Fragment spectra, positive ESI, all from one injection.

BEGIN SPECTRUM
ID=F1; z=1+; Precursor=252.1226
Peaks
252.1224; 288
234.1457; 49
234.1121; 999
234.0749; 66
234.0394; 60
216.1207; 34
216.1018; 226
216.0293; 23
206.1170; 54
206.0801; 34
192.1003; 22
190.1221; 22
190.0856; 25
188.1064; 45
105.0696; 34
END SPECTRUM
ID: Likely formula C13H17NO4 ([M+H]+, ion C13H18NO4+). Estimated probability 0.95. It comes off at 2.9 min.
Peak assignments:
  m/z 188.1064 C12H14NO+ (loss of CH2O2 + H2O)
  m/z 206.1170 C12H16NO2+ (loss of CH2O2)
  m/z 216.1018 C13H14NO2+ (loss of 2 H2O)
  m/z 234.1121 C13H16NO3+ (loss of H2O)
  m/z 252.1224 C13H18NO4+ (precursor)

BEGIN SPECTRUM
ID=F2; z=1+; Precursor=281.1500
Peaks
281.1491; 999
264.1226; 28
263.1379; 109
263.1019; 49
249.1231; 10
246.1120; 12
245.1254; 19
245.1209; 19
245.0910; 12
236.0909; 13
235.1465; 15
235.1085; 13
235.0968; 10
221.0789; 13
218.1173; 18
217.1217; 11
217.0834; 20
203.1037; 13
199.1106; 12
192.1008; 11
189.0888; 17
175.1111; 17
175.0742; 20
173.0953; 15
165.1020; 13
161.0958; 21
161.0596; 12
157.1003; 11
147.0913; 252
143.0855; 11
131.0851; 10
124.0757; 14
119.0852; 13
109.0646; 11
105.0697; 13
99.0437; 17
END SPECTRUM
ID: The ion is C14H21N2O4+. Estimated probability 0.94. It comes off at 2.9 min.
Peak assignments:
  m/z 99.0437 C5H7O2+
  m/z 105.0697 C8H9+
  m/z 109.0646 C7H9O+
  m/z 119.0852 C9H11+
  m/z 124.0757 C7H10NO+
  m/z 131.0851 C10H11+
  m/z 143.0855 C11H11+
  m/z 147.0913 C9H11N2+
  m/z 157.1003 C12H13+
  m/z 161.0596 C10H9O2+
  m/z 161.0958 C11H13O+
  m/z 165.1020 C9H13N2O+
  m/z 173.0953 C12H13O+
  m/z 175.0742 C11H11O2+
  m/z 175.1111 C12H15O+
  m/z 192.1008 C11H14NO2+ (loss of C3H7NO2)
  m/z 218.1173 C13H16NO2+ (loss of CH5NO2)
  m/z 235.0968 C13H15O4+ (loss of CH6N2)
  m/z 236.0909 C12H14NO4+ (loss of C2H7N)
  m/z 246.1120 C14H16NO3+ (loss of H2O + NH3)
  m/z 249.1231 C13H17N2O3+ (loss of CH4O)
  m/z 263.1379 C14H19N2O3+ (loss of H2O)
  m/z 264.1226 C14H18NO4+ (loss of NH3)
  m/z 281.1491 C14H21N2O4+ (precursor)

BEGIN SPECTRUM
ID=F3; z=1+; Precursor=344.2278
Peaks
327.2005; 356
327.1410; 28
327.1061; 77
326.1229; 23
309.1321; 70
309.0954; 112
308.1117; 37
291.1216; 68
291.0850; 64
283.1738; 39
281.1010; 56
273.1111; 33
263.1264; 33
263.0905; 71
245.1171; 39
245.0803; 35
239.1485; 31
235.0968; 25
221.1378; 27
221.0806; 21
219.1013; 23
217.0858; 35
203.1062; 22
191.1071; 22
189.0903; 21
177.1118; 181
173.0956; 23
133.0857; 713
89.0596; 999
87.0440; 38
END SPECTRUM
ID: heptaethylene glycol, OCCOCCOCCOCCOCCOCCOCCO or a close isomer (C14H30O8, [M+NH4]+). Estimated probability 0.90. It comes off at 2.9 min.
Structure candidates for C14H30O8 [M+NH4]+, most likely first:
  heptaethylene glycol, OCCOCCOCCOCCOCCOCCOCCO, p=0.15
  something else, p=0.85
Peak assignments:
  m/z 89.0596 C4H9O2+
  m/z 177.1118 C8H17O4+
  m/z 327.2005 C14H31O8+ (loss of NH3)

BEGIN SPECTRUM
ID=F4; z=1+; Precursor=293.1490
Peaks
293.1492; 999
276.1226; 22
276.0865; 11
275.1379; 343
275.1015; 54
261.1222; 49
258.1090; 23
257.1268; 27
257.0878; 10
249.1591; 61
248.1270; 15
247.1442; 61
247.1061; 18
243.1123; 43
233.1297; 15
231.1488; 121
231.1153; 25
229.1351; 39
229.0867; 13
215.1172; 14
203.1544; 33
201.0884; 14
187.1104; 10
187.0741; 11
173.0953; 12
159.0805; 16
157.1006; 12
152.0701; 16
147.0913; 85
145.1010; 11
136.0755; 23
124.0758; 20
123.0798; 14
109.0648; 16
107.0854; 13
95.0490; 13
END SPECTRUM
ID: The ion is C15H21N2O4+. Estimated probability 0.99. It comes off at 2.9 min.
Peak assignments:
  m/z 109.0648 C7H9O+
  m/z 124.0758 C7H10NO+
  m/z 136.0755 C8H10NO+
  m/z 147.0913 C9H11N2+
  m/z 152.0701 C8H10NO2+
  m/z 159.0805 C11H11O+
  m/z 203.1544 C13H19N2+ (loss of C2H2O4)
  m/z 215.1172 C13H15N2O+ (loss of C2H6O3)
  m/z 231.1488 C14H19N2O+ (loss of CH2O3)
  m/z 243.1123 C14H15N2O2+ (loss of CH6O2)
  m/z 247.1442 C14H19N2O2+ (loss of CH2O2)
  m/z 248.1270 C14H18NO3+ (loss of CH3NO)
  m/z 249.1591 C14H21N2O2+ (loss of CO2)
  m/z 261.1222 C14H17N2O3+ (loss of CH4O)
  m/z 275.1379 C15H19N2O3+ (loss of H2O)
  m/z 276.1226 C15H18NO4+ (loss of NH3)
  m/z 293.1492 C15H21N2O4+ (precursor)

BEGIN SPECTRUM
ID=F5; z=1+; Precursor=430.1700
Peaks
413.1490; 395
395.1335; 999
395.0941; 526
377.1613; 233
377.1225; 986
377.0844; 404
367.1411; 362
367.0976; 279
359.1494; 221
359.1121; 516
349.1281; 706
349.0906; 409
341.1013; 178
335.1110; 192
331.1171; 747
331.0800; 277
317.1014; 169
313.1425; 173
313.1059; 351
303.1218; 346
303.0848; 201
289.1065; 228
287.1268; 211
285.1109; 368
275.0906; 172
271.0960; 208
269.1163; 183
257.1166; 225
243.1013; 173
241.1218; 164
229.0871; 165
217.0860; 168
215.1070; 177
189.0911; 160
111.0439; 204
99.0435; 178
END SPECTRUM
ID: Likely formula C19H24O10 ([M+NH4]+, ion C19H28NO10+). Estimated probability 0.98. It comes off at 3.0 min.
Peak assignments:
  m/z 99.0435 C5H7O2+
  m/z 111.0439 C6H7O2+
  m/z 189.0911 C12H13O2+
  m/z 215.1070 C14H15O2+
  m/z 217.0860 C13H13O3+
  m/z 241.1218 C16H17O2+
  m/z 257.1166 C16H17O3+
  m/z 269.1163 C17H17O3+
  m/z 271.0960 C16H15O4+
  m/z 285.1109 C17H17O4+
  m/z 287.1268 C17H19O4+
  m/z 289.1065 C16H17O5+
  m/z 303.0848 C16H15O6+
  m/z 303.1218 C17H19O5+
  m/z 313.1059 C18H17O5+
  m/z 317.1014 C17H17O6+
  m/z 331.0800 C17H15O7+ (loss of C2H13NO3)
  m/z 331.1171 C18H19O6+ (loss of CH9NO4)
  m/z 335.1110 C17H19O7+ (loss of C2H9NO3)
  m/z 341.1013 C19H17O6+ (loss of H11NO4)
  m/z 349.0906 C17H17O8+ (loss of C2H11NO2)
  m/z 349.1281 C18H21O7+ (loss of CH7NO3)
  m/z 359.1121 C19H19O7+ (loss of H9NO3)
  m/z 377.1225 C19H21O8+ (loss of 2 H2O + NH3)
  m/z 395.1335 C19H23O9+ (loss of H2O + NH3)

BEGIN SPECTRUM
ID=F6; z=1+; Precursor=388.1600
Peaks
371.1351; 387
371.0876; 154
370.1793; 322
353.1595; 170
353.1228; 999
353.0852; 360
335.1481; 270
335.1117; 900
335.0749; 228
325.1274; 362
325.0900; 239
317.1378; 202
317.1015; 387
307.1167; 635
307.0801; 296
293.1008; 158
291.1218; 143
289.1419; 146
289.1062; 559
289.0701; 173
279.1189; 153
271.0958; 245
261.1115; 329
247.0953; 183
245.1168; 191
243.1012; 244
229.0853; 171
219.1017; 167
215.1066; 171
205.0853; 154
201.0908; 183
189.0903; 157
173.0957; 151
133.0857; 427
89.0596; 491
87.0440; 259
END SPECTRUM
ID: Likely formula C17H22O9 ([M+NH4]+, ion C17H26NO9+). Estimated probability 0.97. It comes off at 3.0 min.
Peak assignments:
  m/z 87.0440 C4H7O2+
  m/z 89.0596 C4H9O2+
  m/z 173.0957 C12H13O+
  m/z 189.0903 C12H13O2+
  m/z 201.0908 C13H13O2+
  m/z 205.0853 C12H13O3+
  m/z 215.1066 C14H15O2+
  m/z 219.1017 C13H15O3+
  m/z 229.0853 C14H13O3+
  m/z 243.1012 C15H15O3+
  m/z 245.1168 C15H17O3+
  m/z 247.0953 C14H15O4+
  m/z 261.1115 C15H17O4+
  m/z 271.0958 C16H15O4+
  m/z 289.0701 C15H13O6+ (loss of C2H13NO3)
  m/z 289.1062 C16H17O5+ (loss of CH9NO4)
  m/z 291.1218 C16H19O5+ (loss of CH7NO4)
  m/z 293.1008 C15H17O6+ (loss of C2H9NO3)
  m/z 307.0801 C15H15O7+ (loss of C2H11NO2)
  m/z 307.1167 C16H19O6+ (loss of CH7NO3)
  m/z 317.1015 C17H17O6+ (loss of H9NO3)
  m/z 325.1274 C16H21O7+ (loss of CH5NO2)
  m/z 335.1117 C17H19O7+ (loss of 2 H2O + NH3)
  m/z 353.1228 C17H21O8+ (loss of H2O + NH3)

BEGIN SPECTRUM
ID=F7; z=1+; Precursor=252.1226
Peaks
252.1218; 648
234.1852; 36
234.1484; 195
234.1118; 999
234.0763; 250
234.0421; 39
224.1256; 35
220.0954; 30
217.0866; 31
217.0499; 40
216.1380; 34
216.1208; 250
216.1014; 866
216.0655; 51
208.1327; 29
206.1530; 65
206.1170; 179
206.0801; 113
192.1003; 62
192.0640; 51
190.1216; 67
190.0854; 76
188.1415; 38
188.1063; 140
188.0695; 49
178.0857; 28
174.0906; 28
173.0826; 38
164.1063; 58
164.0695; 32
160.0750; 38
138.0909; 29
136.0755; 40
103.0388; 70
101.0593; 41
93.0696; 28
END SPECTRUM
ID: Likely formula C13H17NO4 ([M+H]+, ion C13H18NO4+). Estimated probability 0.95. It comes off at 3.0 min.
Peak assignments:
  m/z 101.0593 C5H9O2+
  m/z 103.0388 C4H7O3+
  m/z 164.1063 C10H14NO+ (loss of C3H4O3)
  m/z 188.0695 C11H10NO2+ (loss of C2H8O2)
  m/z 188.1063 C12H14NO+ (loss of CH2O2 + H2O)
  m/z 190.0854 C11H12NO2+ (loss of C2H6O2)
  m/z 190.1216 C12H16NO+ (loss of CH2O3)
  m/z 206.0801 C11H12NO3+ (loss of C2H6O)
  m/z 206.1170 C12H16NO2+ (loss of CH2O2)
  m/z 216.1014 C13H14NO2+ (loss of 2 H2O)
  m/z 234.1118 C13H16NO3+ (loss of H2O)
  m/z 252.1218 C13H18NO4+ (precursor)

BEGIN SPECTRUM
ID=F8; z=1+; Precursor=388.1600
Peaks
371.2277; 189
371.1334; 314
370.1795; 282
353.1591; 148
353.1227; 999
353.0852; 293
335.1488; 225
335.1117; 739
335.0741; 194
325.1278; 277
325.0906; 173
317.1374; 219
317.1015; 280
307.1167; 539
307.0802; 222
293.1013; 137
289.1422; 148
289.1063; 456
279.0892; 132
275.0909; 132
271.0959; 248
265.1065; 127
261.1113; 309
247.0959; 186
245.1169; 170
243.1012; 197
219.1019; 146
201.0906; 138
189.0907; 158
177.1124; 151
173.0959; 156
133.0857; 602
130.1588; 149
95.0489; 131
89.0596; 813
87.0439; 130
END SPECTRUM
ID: Likely formula C17H22O9 ([M+NH4]+, ion C17H26NO9+). Estimated probability 0.98. It comes off at 3.1 min.
Peak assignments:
  m/z 87.0439 C4H7O2+
  m/z 89.0596 C4H9O2+
  m/z 95.0489 C6H7O+
  m/z 173.0959 C12H13O+
  m/z 177.1124 C8H17O4+
  m/z 189.0907 C12H13O2+
  m/z 201.0906 C13H13O2+
  m/z 219.1019 C13H15O3+
  m/z 243.1012 C15H15O3+
  m/z 245.1169 C15H17O3+
  m/z 247.0959 C14H15O4+
  m/z 261.1113 C15H17O4+
  m/z 265.1065 C14H17O5+
  m/z 271.0959 C16H15O4+
  m/z 275.0909 C15H15O5+
  m/z 289.1063 C16H17O5+ (loss of CH9NO4)
  m/z 293.1013 C15H17O6+ (loss of C2H9NO3)
  m/z 307.0802 C15H15O7+ (loss of C2H11NO2)
  m/z 307.1167 C16H19O6+ (loss of CH7NO3)
  m/z 317.1015 C17H17O6+ (loss of H9NO3)
  m/z 325.0906 C15H17O8+ (loss of C2H9NO)
  m/z 325.1278 C16H21O7+ (loss of CH5NO2)
  m/z 335.1117 C17H19O7+ (loss of 2 H2O + NH3)
  m/z 353.1227 C17H21O8+ (loss of H2O + NH3)
  m/z 371.1334 C17H23O9+ (loss of NH3)

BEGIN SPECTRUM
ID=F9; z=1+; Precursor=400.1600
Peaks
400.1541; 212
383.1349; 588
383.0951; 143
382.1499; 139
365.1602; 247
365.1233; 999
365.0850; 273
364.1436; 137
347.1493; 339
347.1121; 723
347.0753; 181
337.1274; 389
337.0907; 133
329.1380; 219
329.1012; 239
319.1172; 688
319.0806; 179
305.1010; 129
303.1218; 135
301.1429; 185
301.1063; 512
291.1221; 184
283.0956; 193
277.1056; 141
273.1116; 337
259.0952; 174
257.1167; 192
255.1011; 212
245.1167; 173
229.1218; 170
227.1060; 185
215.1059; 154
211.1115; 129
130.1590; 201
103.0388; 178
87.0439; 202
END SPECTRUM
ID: The ion is C18H26NO9+. Estimated probability 1.00. It comes off at 3.1 min.
Peak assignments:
  m/z 87.0439 C4H7O2+
  m/z 103.0388 C4H7O3+
  m/z 211.1115 C15H15O+
  m/z 215.1059 C14H15O2+
  m/z 227.1060 C15H15O2+
  m/z 229.1218 C15H17O2+
  m/z 245.1167 C15H17O3+
  m/z 255.1011 C16H15O3+
  m/z 257.1167 C16H17O3+
  m/z 259.0952 C15H15O4+
  m/z 273.1116 C16H17O4+
  m/z 277.1056 C15H17O5+
  m/z 283.0956 C17H15O4+
  m/z 291.1221 C16H19O5+
  m/z 301.1063 C17H17O5+ (loss of CH9NO4)
  m/z 303.1218 C17H19O5+ (loss of CH7NO4)
  m/z 305.1010 C16H17O6+ (loss of C2H9NO3)
  m/z 319.0806 C16H15O7+ (loss of C2H11NO2)
  m/z 319.1172 C17H19O6+ (loss of CH7NO3)
  m/z 329.1012 C18H17O6+ (loss of H9NO3)
  m/z 337.0907 C16H17O8+ (loss of C2H9NO)
  m/z 337.1274 C17H21O7+ (loss of CH5NO2)
  m/z 347.1121 C18H19O7+ (loss of 2 H2O + NH3)
  m/z 365.1233 C18H21O8+ (loss of H2O + NH3)
  m/z 382.1499 C18H24NO8+ (loss of H2O)

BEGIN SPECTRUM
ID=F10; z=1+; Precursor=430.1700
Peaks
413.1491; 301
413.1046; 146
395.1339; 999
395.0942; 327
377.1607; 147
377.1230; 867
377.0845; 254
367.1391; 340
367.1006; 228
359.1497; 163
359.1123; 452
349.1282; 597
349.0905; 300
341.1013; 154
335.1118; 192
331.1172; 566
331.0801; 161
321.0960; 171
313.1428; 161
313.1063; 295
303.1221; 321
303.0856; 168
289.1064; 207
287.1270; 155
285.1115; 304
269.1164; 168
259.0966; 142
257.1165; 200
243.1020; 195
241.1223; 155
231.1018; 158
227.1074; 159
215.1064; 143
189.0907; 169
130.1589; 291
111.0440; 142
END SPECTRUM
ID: The ion is C19H28NO10+. Estimated probability 1.00. It comes off at 3.1 min.
Peak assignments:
  m/z 111.0440 C6H7O2+
  m/z 189.0907 C12H13O2+
  m/z 215.1064 C14H15O2+
  m/z 231.1018 C14H15O3+
  m/z 241.1223 C16H17O2+
  m/z 257.1165 C16H17O3+
  m/z 269.1164 C17H17O3+
  m/z 285.1115 C17H17O4+
  m/z 287.1270 C17H19O4+
  m/z 289.1064 C16H17O5+
  m/z 303.0856 C16H15O6+
  m/z 303.1221 C17H19O5+
  m/z 313.1063 C18H17O5+
  m/z 321.0960 C16H17O7+
  m/z 331.0801 C17H15O7+ (loss of C2H13NO3)
  m/z 331.1172 C18H19O6+ (loss of CH9NO4)
  m/z 335.1118 C17H19O7+ (loss of C2H9NO3)
  m/z 341.1013 C19H17O6+ (loss of H11NO4)
  m/z 349.0905 C17H17O8+ (loss of C2H11NO2)
  m/z 349.1282 C18H21O7+ (loss of CH7NO3)
  m/z 359.1123 C19H19O7+ (loss of H9NO3)
  m/z 367.1006 C17H19O9+ (loss of C2H9NO)
  m/z 367.1391 C18H23O8+ (loss of CH5NO2)
  m/z 377.1230 C19H21O8+ (loss of 2 H2O + NH3)
  m/z 395.1339 C19H23O9+ (loss of H2O + NH3)

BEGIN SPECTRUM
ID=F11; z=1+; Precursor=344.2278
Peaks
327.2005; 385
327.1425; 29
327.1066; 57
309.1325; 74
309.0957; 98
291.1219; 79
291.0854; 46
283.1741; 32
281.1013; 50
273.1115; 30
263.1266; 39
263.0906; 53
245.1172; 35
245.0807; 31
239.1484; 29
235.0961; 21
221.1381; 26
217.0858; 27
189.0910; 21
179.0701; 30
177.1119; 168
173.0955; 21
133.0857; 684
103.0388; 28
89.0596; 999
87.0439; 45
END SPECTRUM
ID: heptaethylene glycol, OCCOCCOCCOCCOCCOCCOCCO or a close isomer (C14H30O8, [M+NH4]+). Estimated probability 0.90. It comes off at 3.1 min.
Structure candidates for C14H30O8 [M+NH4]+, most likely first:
  heptaethylene glycol, OCCOCCOCCOCCOCCOCCOCCO, p=0.15
  something else, p=0.85
Peak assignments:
  m/z 87.0439 C4H7O2+
  m/z 89.0596 C4H9O2+
  m/z 177.1119 C8H17O4+
  m/z 327.2005 C14H31O8+ (loss of NH3)

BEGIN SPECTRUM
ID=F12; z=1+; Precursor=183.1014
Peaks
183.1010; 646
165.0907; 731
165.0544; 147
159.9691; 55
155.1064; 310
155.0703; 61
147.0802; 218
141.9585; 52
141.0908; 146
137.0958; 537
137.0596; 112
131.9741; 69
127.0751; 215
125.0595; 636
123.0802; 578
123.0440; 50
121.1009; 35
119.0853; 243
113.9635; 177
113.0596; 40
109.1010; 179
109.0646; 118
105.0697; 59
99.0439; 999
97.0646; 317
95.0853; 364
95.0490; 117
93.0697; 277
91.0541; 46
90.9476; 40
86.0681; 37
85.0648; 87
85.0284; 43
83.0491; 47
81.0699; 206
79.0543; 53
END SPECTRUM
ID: The ion is C10H15O3+. Estimated probability 1.00. It comes off at 3.1 min.
Peak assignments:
  m/z 79.0543 C6H7+
  m/z 81.0699 C6H9+
  m/z 83.0491 C5H7O+
  m/z 85.0284 C4H5O2+ (loss of C6H10O)
  m/z 85.0648 C5H9O+ (loss of C5H6O2)
  m/z 91.0541 C7H7+ (loss of C3H8O3)
  m/z 93.0697 C7H9+ (loss of C3H6O3)
  m/z 95.0490 C6H7O+ (loss of C4H8O2)
  m/z 95.0853 C7H11+ (loss of C3H4O3)
  m/z 97.0646 C6H9O+ (loss of C4H6O2)
  m/z 99.0439 C5H7O2+ (loss of C5H8O)
  m/z 105.0697 C8H9+ (loss of C2H6O3)
  m/z 109.0646 C7H9O+ (loss of C3H6O2)
  m/z 109.1010 C8H13+ (loss of C2H2O3)
  m/z 113.0596 C6H9O2+ (loss of C4H6O)
  m/z 119.0853 C9H11+ (loss of CH2O2 + H2O)
  m/z 123.0440 C7H7O2+ (loss of C3H8O)
  m/z 125.0595 C7H9O2+ (loss of C3H6O)
  m/z 127.0751 C7H11O2+ (loss of C3H4O)
  m/z 137.0596 C8H9O2+ (loss of C2H6O)
  m/z 137.0958 C9H13O+ (loss of CH2O2)
  m/z 141.0908 C8H13O2+ (loss of C2H2O)
  m/z 147.0802 C10H11O+ (loss of 2 H2O)
  m/z 155.0703 C8H11O3+ (loss of C2H4)
  m/z 155.1064 C9H15O2+ (loss of CO)
  m/z 165.0907 C10H13O2+ (loss of H2O)
  m/z 183.1010 C10H15O3+ (precursor)

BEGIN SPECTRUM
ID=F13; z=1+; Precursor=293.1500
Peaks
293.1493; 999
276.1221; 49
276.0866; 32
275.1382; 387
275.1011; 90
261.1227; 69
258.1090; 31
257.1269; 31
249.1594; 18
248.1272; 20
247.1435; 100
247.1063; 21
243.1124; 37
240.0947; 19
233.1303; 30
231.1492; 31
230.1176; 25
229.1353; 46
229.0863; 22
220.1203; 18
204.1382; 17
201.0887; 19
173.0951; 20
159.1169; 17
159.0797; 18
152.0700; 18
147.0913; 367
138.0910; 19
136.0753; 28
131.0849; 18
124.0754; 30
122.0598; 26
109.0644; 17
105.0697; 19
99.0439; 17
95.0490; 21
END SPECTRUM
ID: The ion is C15H21N2O4+. Estimated probability 0.99. It comes off at 3.1 min.
Peak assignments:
  m/z 95.0490 C6H7O+
  m/z 99.0439 C5H7O2+
  m/z 105.0697 C8H9+
  m/z 109.0644 C7H9O+
  m/z 122.0598 C7H8NO+
  m/z 124.0754 C7H10NO+
  m/z 131.0849 C10H11+
  m/z 136.0753 C8H10NO+
  m/z 138.0910 C8H12NO+
  m/z 147.0913 C9H11N2+
  m/z 152.0700 C8H10NO2+
  m/z 159.0797 C11H11O+
  m/z 173.0951 C12H13O+
  m/z 204.1382 C13H18NO+ (loss of C2H3NO3)
  m/z 229.0863 C14H13O3+ (loss of CH8N2O)
  m/z 230.1176 C14H16NO2+ (loss of CH5NO2)
  m/z 231.1492 C14H19N2O+ (loss of CH2O3)
  m/z 243.1124 C14H15N2O2+ (loss of CH6O2)
  m/z 247.1063 C13H15N2O3+ (loss of C2H6O)
  m/z 247.1435 C14H19N2O2+ (loss of CH2O2)
  m/z 248.1272 C14H18NO3+ (loss of CH3NO)
  m/z 249.1594 C14H21N2O2+ (loss of CO2)
  m/z 261.1227 C14H17N2O3+ (loss of CH4O)
  m/z 275.1382 C15H19N2O3+ (loss of H2O)
  m/z 276.1221 C15H18NO4+ (loss of NH3)
  m/z 293.1493 C15H21N2O4+ (precursor)

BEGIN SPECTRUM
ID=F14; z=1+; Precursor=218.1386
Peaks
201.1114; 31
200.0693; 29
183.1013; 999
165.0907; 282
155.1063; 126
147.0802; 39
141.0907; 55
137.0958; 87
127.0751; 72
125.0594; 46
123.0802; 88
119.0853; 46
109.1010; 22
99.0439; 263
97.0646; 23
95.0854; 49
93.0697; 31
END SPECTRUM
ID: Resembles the [M+NH4]+ spectrum of 2-((1S)-1-Hydroxypentyl)-4-methoxy-2,3-dihydropyran-6-one (CCCCC(O)C1CC(OC)=CC(=O)O1, m/z 232.1543); the precursor differs by -CH2. That gives C10H16O4 ([M+NH4]+). The scaffold is a hypothesis. It comes off at 3.1 min.
Peak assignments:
  m/z 95.0854 C7H11+
  m/z 97.0646 C6H9O+
  m/z 99.0439 C5H7O2+
  m/z 109.1010 C8H13+
  m/z 119.0853 C9H11+ (loss of CH9NO4)
  m/z 127.0751 C7H11O2+ (loss of C3H9NO2)
  m/z 137.0958 C9H13O+ (loss of CH7NO3)
  m/z 141.0907 C8H13O2+ (loss of C2H7NO2)
  m/z 147.0802 C10H11O+ (loss of H9NO3)
  m/z 155.1063 C9H15O2+ (loss of CH5NO2)
  m/z 165.0907 C10H13O2+ (loss of 2 H2O + NH3)
  m/z 183.1013 C10H15O3+ (loss of H2O + NH3)
  m/z 201.1114 C10H17O4+ (loss of NH3)

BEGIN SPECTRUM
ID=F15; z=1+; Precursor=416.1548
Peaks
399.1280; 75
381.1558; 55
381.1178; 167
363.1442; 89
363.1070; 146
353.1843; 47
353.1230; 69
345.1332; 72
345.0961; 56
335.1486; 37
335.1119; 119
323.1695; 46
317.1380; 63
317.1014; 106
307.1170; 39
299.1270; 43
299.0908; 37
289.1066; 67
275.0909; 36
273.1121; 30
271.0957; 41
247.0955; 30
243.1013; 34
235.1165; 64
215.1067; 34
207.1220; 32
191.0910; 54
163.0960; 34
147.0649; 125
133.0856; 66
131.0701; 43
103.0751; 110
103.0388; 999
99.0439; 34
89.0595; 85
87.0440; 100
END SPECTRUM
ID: Likely formula C18H22O10 ([M+NH4]+, ion C18H26NO10+). Estimated probability 0.87. It comes off at 3.1 min.
Peak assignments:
  m/z 87.0440 C4H7O2+
  m/z 89.0595 C4H9O2+
  m/z 103.0388 C4H7O3+
  m/z 103.0751 C5H11O2+
  m/z 131.0701 C6H11O3+
  m/z 147.0649 C6H11O4+
  m/z 191.0910 C8H15O5+
  m/z 235.1165 C10H19O6+
  m/z 271.0957 C16H15O4+
  m/z 289.1066 C16H17O5+
  m/z 317.1014 C17H17O6+ (loss of CH9NO4)
  m/z 335.1119 C17H19O7+ (loss of CH7NO3)
  m/z 345.0961 C18H17O7+ (loss of H9NO3)
  m/z 353.1230 C17H21O8+ (loss of CH5NO2)
  m/z 363.1070 C18H19O8+ (loss of 2 H2O + NH3)
  m/z 381.1178 C18H21O9+ (loss of H2O + NH3)
  m/z 399.1280 C18H23O10+ (loss of NH3)

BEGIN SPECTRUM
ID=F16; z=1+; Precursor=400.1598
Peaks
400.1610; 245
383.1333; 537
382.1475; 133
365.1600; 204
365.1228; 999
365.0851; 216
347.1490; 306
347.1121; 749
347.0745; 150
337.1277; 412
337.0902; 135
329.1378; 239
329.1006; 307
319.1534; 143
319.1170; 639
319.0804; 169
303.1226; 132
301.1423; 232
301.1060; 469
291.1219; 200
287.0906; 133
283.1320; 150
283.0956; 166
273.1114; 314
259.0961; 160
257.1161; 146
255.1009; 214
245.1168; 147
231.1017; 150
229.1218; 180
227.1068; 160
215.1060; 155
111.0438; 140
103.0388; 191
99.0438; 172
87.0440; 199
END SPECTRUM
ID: The ion is C18H26NO9+. Estimated probability 1.00. It comes off at 3.2 min.
Peak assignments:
  m/z 87.0440 C4H7O2+
  m/z 99.0438 C5H7O2+
  m/z 103.0388 C4H7O3+
  m/z 111.0438 C6H7O2+
  m/z 215.1060 C14H15O2+
  m/z 227.1068 C15H15O2+
  m/z 229.1218 C15H17O2+
  m/z 231.1017 C14H15O3+
  m/z 245.1168 C15H17O3+
  m/z 255.1009 C16H15O3+
  m/z 257.1161 C16H17O3+
  m/z 259.0961 C15H15O4+
  m/z 273.1114 C16H17O4+
  m/z 283.0956 C17H15O4+
  m/z 287.0906 C16H15O5+
  m/z 291.1219 C16H19O5+
  m/z 301.1060 C17H17O5+ (loss of CH9NO4)
  m/z 303.1226 C17H19O5+ (loss of CH7NO4)
  m/z 319.0804 C16H15O7+ (loss of C2H11NO2)
  m/z 319.1170 C17H19O6+ (loss of CH7NO3)
  m/z 329.1006 C18H17O6+ (loss of H9NO3)
  m/z 337.0902 C16H17O8+ (loss of C2H9NO)
  m/z 337.1277 C17H21O7+ (loss of CH5NO2)
  m/z 347.1121 C18H19O7+ (loss of 2 H2O + NH3)
  m/z 365.1228 C18H21O8+ (loss of H2O + NH3)
  m/z 383.1333 C18H23O9+ (loss of NH3)
  m/z 400.1610 C18H26NO9+ (precursor)

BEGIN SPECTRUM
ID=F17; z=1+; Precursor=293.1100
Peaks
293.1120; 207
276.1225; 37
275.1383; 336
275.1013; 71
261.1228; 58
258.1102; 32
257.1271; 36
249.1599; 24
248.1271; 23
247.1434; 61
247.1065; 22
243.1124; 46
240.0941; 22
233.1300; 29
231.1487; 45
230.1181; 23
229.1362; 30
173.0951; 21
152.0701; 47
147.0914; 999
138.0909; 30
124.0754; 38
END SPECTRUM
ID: No annotation. It comes off at 3.2 min.

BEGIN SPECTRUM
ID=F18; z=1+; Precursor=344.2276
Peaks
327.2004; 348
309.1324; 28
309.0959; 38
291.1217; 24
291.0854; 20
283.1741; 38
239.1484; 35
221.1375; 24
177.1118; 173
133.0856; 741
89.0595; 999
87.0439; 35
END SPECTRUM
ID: heptaethylene glycol, OCCOCCOCCOCCOCCOCCOCCO; C14H30O8, [M+NH4]+. No standard was run. Class: Organooxygen compounds. Estimated probability 0.95. It comes off at 3.2 min.
Structure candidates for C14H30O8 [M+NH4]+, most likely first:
  heptaethylene glycol, OCCOCCOCCOCCOCCOCCOCCO, p=0.95
  something else, p=0.05
Peak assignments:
  m/z 89.0595 C4H9O2+ (piece *CCOCCO)
  m/z 177.1118 C8H17O4+ (piece *CCOCCOCCOCCO)
  m/z 327.2004 C14H31O8+ (loss of NH3)
